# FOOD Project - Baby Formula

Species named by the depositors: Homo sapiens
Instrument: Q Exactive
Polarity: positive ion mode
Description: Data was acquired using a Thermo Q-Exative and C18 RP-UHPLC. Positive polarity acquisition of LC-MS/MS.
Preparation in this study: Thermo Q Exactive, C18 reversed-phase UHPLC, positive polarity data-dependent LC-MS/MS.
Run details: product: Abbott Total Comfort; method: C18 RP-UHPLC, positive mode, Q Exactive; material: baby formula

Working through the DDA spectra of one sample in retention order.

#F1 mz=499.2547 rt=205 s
70.0654:0.05 <C4H8N+>
84.0808:0.02
86.0965:1.00 <C5H12N+>
87.0997:0.03
120.0808:0.10 <C8H10N+>
129.1022:0.02
136.0757:0.19 <C8H10NO+>
143.1178:0.07 <C7H15N2O+>
148.0756:0.03
166.0863:0.10 <C9H12NO2+>
171.1127:0.03
193.0971:0.05 <C10H13N2O2+>
221.0921:0.21 <C11H13N2O3+>
279.1698:0.08 <C15H23N2O3+>
289.1541:0.02
334.1754:0.04 <C17H24N3O4+>
Result: Likely formula C26H34N4O6 ([M+H]+, ion C26H35N4O6+). (p = 1.00).
Chance of each structure for C26H34N4O6 [M+H]+: 0.18 CC(C)CC(NC(=O)CNC(=O)C(N)Cc1ccc(O)cc1)C(=O)NC(Cc1ccccc1)C(=O)O | 0.03 CCC(C)C(NC(=O)CNC(=O)C(N)Cc1ccc(O)cc1)C(=O)NC(Cc1ccccc1)C(=O)O (in silico) | 0.79 something else

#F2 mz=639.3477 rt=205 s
70.0654:0.39 <C4H8N+>
72.0810:0.12 <C4H10N+>
84.0807:0.10 <C5H10N+>
86.0965:0.44 <C5H12N+>
120.0807:0.08 <C8H10N+>
129.1023:0.15 <C6H13N2O+>
136.0758:0.06 <C8H10NO+>
169.0968:0.03
209.0897:0.08 <C8H14N2NaO3+>
225.1209:0.03
308.1576:0.08
322.1730:0.26
347.2045:0.25
375.2038:0.05
393.2109:0.88
393.2626:0.03
394.2140:0.07
446.2731:0.40 <C21H37N5NaO4+>
474.2706:0.05
492.2791:0.62 <C22H39N5NaO6+>
493.2815:0.06
639.3473:1.00 <C31H48N6NaO7+ precursor>
Result: Likely formula C31H48N6O7 ([M+Na]+, ion C31H48N6NaO7+). (p = 0.98)

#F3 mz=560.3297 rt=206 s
60.0447:0.03
70.0654:0.14 <C4H8N+>
72.0810:0.05 <C4H10N+>
84.0809:0.03
86.0965:0.69 <C5H12N+>
87.0998:0.03
120.0808:0.03
129.1020:0.07 <C6H13N2O+>
132.1020:0.04 <C6H14NO2+>
141.1024:0.05 <C7H13N2O+>
156.1019:0.03
169.0965:0.03
173.1284:0.51 <C8H17N2O2+>
183.1129:0.05 <C9H15N2O2+>
201.1232:1.00 <C9H17N2O3+>
202.1263:0.05
229.1184:0.26 <C10H17N2O4+>
245.1857:0.09 <C12H25N2O3+>
298.1392:0.34 <C13H20N3O5+>
316.1500:0.16 <C13H22N3O6+>
332.2163:0.04
411.2237:0.10 <C19H31N4O6+>
Result: Likely formula C25H45N5O9 ([M+H]+, ion C25H46N5O9+). (p = 0.98)

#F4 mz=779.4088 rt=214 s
70.0654:0.08 <C4H8N+>
86.0965:1.00 <C5H12N+>
130.0648:0.05 <C9H8N+>
136.0757:0.37 <C8H10NO+>
141.1021:0.04 <C7H13N2O+>
159.0918:0.36 <C10H11N2+>
170.0602:0.04 <C11H8NO+>
183.1128:0.10 <C9H15N2O2+>
191.0815:0.14 <C10H11N2O2+>
200.1404:0.09
211.1080:0.13 <C10H15N2O3+>
228.1343:0.76 <C10H18N3O3+>
229.1369:0.04
250.1183:0.11 <C12H16N3O3+>
255.1487:0.06 <C16H19N2O+>
272.1756:0.15 <C16H22N3O+>
278.1129:0.04 <C13H16N3O4+>
300.1697:0.09 <C17H22N3O2+>
322.1551:0.10 <C19H20N3O2+>
350.1500:0.15 <C20H20N3O3+>
391.1977:0.23
464.1919:0.07
Result: Likely formula C39H54N8O9 ([M+H]+, ion C39H55N8O9+). Likely class: Polypeptides. (p = 0.99)

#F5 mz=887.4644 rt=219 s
70.0654:1.00 <C4H8N+>
86.0964:0.15 <C5H12N+>
116.0705:0.07 <C5H10NO2+>
120.0808:0.30 <C8H10N+>
127.0865:0.08 <C6H11N2O+>
136.0758:0.25 <C8H10NO+>
155.0815:0.56 <C7H11N2O2+>
169.0977:0.03
183.1492:0.61 <C10H19N2O+>
211.1442:0.12 <C11H19N2O2+>
217.1340:0.13 <C13H17N2O+>
233.1285:0.18 <C13H17N2O2+>
240.1707:0.11 <C12H22N3O2+>
245.1279:0.06 <C14H17N2O2+>
252.1340:0.19 <C12H18N3O3+>
261.1232:0.11 <C14H17N2O3+>
268.1657:0.04 <C13H22N3O3+>
337.2233:0.41
365.2186:0.20
390.1815:0.04
480.2828:0.09 <C23H38N5O6+>
Result: Likely formula C46H62N8O10 ([M+H]+, ion C46H63N8O10+). (p = 0.97).
Chance of each structure for C46H62N8O10 [M+H]+: 0.49 CCC(C)C(NC(=O)C1CCCN1C(=O)CNC(=O)C1CCCN1C(=O)C(Cc1ccccc1)NC(=O)C1CCCN1C(=O)C(N)Cc1ccc(O)cc1)C(=O)N1CCCC1C(=O)O | 0.04 CC(C)CC(NC(=O)C1CCCN1C(=O)CNC(=O)C1CCCN1C(=O)C(Cc1ccccc1)NC(=O)C1CCCN1C(=O)C(N)Cc1ccc(O)cc1)C(=O)N1CCCC1C(=O)O (in silico) | 0.47 something else

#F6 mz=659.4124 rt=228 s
70.0654:0.95 <C4H8N+>
71.0687:0.04
72.0812:0.22 <C4H10N+>
84.0809:0.04 <C5H10N+>
85.0283:0.04 <C4H5O2+>
86.0965:0.68 <C5H12N+>
120.0809:0.28 <C8H10N+>
129.1019:0.12 <C6H13N2O+>
136.0758:0.03
141.1024:0.22 <C7H13N2O+>
169.0972:1.00 <C8H13N2O2+>
183.1494:0.23 <C10H19N2O+>
211.1443:0.27 <C11H19N2O2+>
219.1498:0.04
247.1433:0.03
268.1652:0.41 <C13H22N3O3+>
279.1690:0.05
282.1809:0.29 <C14H24N3O3+>
353.2552:0.23 <C18H33N4O3+>
381.2486:0.15 <C19H33N4O4+>
415.2325:0.05 <C22H31N4O4+>
659.4156:0.04 <C34H55N6O7+ precursor>
Result: Likely formula C34H54N6O7 ([M+H]+, ion C34H55N6O7+). Likely class: Polypeptides. (p = 1.00)

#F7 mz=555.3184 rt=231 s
70.0653:0.04 <C4H8N+>
86.0965:1.00 <C5H12N+>
120.0806:0.06 <C8H10N+>
136.0757:0.77 <C8H10NO+>
137.0792:0.03
166.0863:0.12 <C9H12NO2+>
199.1806:0.05 <C11H23N2O+>
227.1756:0.03
249.1596:0.55 <C14H21N2O2+>
250.1636:0.05
277.1541:0.42 <C15H21N2O3+>
278.1577:0.02
279.1696:0.32 <C15H23N2O3+>
390.2389:0.05 <C21H32N3O4+>
Result: Likely formula C30H42N4O6 ([M+H]+, ion C30H43N4O6+). Likely class: Polypeptides. (p = 0.99).
Chance of each structure for C30H42N4O6 [M+H]+: 0.30 CC(C)CC(NC(=O)C(N)Cc1ccc(O)cc1)C(=O)NC(CC(C)C)C(=O)NC(Cc1ccccc1)C(=O)O | 0.05 CCC(C)C(NC(=O)C(N)Cc1ccc(O)cc1)C(=O)NC(CC(C)C)C(=O)NC(Cc1ccccc1)C(=O)O (in silico) | 0.65 something else

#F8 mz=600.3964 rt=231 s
70.0654:0.23 <C4H8N+>
72.0810:0.17 <C4H10N+>
84.0445:0.04
84.0808:0.05 <C5H10N+>
86.0965:1.00 <C5H12N+>
102.0553:0.03
120.0807:0.12 <C8H10N+>
129.1023:0.10 <C6H13N2O+>
157.1336:0.04
169.0970:0.03
199.1815:0.03
201.1241:0.03
215.1388:0.15 <C10H19N2O3+>
243.1341:0.24 <C11H19N2O4+>
245.1865:0.04 <C12H25N2O3+>
356.2185:0.06 <C17H30N3O5+>
423.8904:0.03
Result: Likely formula C29H53N5O8 ([M+H]+, ion C29H54N5O8+). (p = 0.97)
